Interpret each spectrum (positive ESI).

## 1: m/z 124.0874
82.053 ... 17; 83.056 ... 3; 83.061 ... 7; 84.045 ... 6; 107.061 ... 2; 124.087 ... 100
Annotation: The ion is C6H10N3+. RT 448 s.

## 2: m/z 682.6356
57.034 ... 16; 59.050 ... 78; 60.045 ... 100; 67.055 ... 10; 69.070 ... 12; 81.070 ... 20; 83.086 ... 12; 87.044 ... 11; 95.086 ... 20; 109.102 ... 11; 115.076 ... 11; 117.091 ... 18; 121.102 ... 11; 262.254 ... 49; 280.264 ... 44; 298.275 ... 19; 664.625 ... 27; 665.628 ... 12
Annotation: The ion is C42H84NO5+. RT 449 s.

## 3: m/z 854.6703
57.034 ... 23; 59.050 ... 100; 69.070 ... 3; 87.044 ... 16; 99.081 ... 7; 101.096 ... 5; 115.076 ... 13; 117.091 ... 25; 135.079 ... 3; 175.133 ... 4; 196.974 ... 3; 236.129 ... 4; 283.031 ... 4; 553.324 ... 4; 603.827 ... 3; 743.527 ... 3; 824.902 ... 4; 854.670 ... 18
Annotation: Lipid HexCer 41:0;O4 (C47H93NO10, [M+Na]+); chains and positions are not fixed. Another ion of the same compound would help confirm this. RT 453 s.

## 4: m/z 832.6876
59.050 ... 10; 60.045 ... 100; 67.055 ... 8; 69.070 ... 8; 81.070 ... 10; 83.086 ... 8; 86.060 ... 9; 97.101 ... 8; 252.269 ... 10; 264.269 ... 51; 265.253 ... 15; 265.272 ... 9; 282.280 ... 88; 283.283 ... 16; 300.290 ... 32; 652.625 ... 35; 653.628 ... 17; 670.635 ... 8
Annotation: Ion C47H94NO10+, likely [M+H]+ of C47H93NO10; structure open. RT 455 s.

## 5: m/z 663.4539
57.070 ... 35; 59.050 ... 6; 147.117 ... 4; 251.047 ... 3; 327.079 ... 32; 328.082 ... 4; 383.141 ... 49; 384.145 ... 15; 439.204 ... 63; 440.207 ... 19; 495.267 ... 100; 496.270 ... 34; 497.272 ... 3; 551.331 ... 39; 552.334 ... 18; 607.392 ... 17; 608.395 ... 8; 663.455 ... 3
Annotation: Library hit: Tris(2,4-di-tert-butylphenyl)phosphate; C42H63O4P; [M+H]+; CC(C)(C)c1ccc(OP(=O)(Oc2ccc(C(C)(C)C)cc2C(C)(C)C)Oc2ccc(C(C)(C)C)cc2C(C)(C)C)c(C(C)(C)C)c1. (Organic acids and derivatives > Organic phosphoric acids and derivatives). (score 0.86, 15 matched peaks). RT 458 s.

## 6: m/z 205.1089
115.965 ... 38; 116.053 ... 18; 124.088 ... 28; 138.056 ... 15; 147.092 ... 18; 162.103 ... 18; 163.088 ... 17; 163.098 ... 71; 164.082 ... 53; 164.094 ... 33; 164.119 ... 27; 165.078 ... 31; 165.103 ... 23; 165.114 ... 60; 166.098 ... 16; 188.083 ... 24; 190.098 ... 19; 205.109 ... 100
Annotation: Best ion formula, uncertain: C10H13N4O+. Another ion of the same compound would help confirm this. RT 459 s.

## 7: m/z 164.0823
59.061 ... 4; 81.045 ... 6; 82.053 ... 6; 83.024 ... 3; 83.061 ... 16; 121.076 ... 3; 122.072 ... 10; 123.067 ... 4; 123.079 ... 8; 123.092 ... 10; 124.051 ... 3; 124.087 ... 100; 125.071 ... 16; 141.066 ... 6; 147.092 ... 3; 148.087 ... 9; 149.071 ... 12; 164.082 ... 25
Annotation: Best ion formula, uncertain: C8H10N3O+. Possibly an in-source product of scan 6. RT 460 s.

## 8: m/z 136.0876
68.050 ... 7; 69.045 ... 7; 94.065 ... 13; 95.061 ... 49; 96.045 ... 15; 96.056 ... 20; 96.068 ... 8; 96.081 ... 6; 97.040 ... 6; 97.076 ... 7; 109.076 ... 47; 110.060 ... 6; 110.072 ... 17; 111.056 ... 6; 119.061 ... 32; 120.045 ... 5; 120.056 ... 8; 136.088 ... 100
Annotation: The ion is C7H10N3+. RT 460 s.

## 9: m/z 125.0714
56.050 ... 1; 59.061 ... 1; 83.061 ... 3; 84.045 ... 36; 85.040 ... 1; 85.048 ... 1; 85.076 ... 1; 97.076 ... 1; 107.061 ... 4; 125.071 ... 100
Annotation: The ion is C6H9N2O+. Co-elutes with scan 7, which gives this ion as a fragment: possibly formed in the source. RT 460 s.

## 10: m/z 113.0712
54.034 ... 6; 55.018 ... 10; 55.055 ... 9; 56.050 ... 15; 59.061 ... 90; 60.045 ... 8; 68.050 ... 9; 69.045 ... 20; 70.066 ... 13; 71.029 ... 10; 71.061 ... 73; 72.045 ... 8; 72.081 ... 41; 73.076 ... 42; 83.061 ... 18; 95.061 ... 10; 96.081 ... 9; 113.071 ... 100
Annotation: The ion is C5H9N2O+. RT 462 s.

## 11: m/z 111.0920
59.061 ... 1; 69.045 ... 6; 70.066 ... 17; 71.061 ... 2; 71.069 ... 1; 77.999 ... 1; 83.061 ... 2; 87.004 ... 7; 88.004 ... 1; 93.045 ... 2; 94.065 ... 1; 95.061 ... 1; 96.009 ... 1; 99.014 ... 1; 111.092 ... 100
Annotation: The ion is C6H11N2+. RT 463 s.

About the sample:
Sample origin: Mus musculus
Acquired on: Q Exactive
Run details: material: feces
Study: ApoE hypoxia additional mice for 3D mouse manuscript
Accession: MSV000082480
